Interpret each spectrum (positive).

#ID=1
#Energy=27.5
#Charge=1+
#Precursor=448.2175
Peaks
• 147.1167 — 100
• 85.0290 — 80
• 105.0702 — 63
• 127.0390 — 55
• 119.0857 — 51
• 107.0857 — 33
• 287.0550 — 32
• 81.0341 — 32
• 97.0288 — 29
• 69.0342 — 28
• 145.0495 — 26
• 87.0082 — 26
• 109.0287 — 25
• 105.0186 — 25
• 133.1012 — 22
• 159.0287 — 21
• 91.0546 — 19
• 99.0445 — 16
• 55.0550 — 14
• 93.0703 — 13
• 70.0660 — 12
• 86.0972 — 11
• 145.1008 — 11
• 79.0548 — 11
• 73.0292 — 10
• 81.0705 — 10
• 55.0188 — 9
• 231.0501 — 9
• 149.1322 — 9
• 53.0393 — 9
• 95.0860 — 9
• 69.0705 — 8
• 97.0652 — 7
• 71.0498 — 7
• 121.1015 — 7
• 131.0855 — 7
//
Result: C20H34NO10+; most likely C20H30O10 as [M+NH4]+. No structure assigned.
Fragment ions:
- 53.0393: C4H5+
- 55.0188: C3H3O+
- 55.0550: C4H7+
- 69.0342: C4H5O+
- 69.0705: C5H9+
- 71.0498: C4H7O+
- 73.0292: C3H5O2+
- 79.0548: C6H7+
- 81.0341: C5H5O+
- 81.0705: C6H9+
- 85.0290: C4H5O2+
- 87.0082: C3H3O3+
- 91.0546: C7H7+
- 93.0703: C7H9+
- 95.0860: C7H11+
- 97.0288: C5H5O2+
- 97.0652: C6H9O+
- 99.0445: C5H7O2+
- 105.0186: C3H5O4+
- 105.0702: C8H9+
- 107.0857: C8H11+
- 109.0287: C6H5O2+
- 119.0857: C9H11+
- 121.1015: C9H13+
- 127.0390: C6H7O3+
- 131.0855: C10H11+
- 133.1012: C10H13+
- 145.0495: C6H9O4+
- 145.1008: C11H13+
- 147.1167: C11H15+
- 149.1322: C11H17+
- 159.0287: C6H7O5+
- 231.0501: C9H11O7+

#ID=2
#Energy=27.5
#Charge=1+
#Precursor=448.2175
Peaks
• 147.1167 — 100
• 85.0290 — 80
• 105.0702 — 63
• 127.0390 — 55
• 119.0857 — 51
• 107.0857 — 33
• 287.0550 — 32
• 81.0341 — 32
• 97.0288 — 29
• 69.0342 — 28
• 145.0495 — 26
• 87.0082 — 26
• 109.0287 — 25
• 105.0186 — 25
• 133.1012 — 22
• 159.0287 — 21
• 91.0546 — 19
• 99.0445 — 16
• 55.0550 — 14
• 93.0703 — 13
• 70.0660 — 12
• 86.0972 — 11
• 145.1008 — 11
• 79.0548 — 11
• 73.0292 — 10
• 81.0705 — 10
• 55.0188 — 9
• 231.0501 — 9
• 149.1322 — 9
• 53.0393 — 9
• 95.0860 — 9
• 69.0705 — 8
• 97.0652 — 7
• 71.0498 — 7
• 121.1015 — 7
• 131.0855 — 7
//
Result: C20H34NO10+; most likely C20H30O10 as [M+NH4]+. No structure assigned.
Fragment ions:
- 53.0393: C4H5+
- 55.0188: C3H3O+
- 55.0550: C4H7+
- 69.0342: C4H5O+
- 69.0705: C5H9+
- 71.0498: C4H7O+
- 73.0292: C3H5O2+
- 79.0548: C6H7+
- 81.0341: C5H5O+
- 81.0705: C6H9+
- 85.0290: C4H5O2+
- 87.0082: C3H3O3+
- 91.0546: C7H7+
- 93.0703: C7H9+
- 95.0860: C7H11+
- 97.0288: C5H5O2+
- 97.0652: C6H9O+
- 99.0445: C5H7O2+
- 105.0186: C3H5O4+
- 105.0702: C8H9+
- 107.0857: C8H11+
- 109.0287: C6H5O2+
- 119.0857: C9H11+
- 121.1015: C9H13+
- 127.0390: C6H7O3+
- 131.0855: C10H11+
- 133.1012: C10H13+
- 145.0495: C6H9O4+
- 145.1008: C11H13+
- 147.1167: C11H15+
- 149.1322: C11H17+
- 159.0287: C6H7O5+
- 231.0501: C9H11O7+

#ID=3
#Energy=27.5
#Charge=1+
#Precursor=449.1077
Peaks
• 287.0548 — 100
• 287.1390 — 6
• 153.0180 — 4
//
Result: The ion is C21H21O11+.
Fragment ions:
- 153.0180: C7H5O4+
- 287.0548: C15H11O6+ (loss of C6H10O5)

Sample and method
Source given for the study: Opuntia dillenii
Mass spectrometer: Q Exactive
Study: Reference metabolome of Opuntia dillenii, several tissues, redundant spectra removed
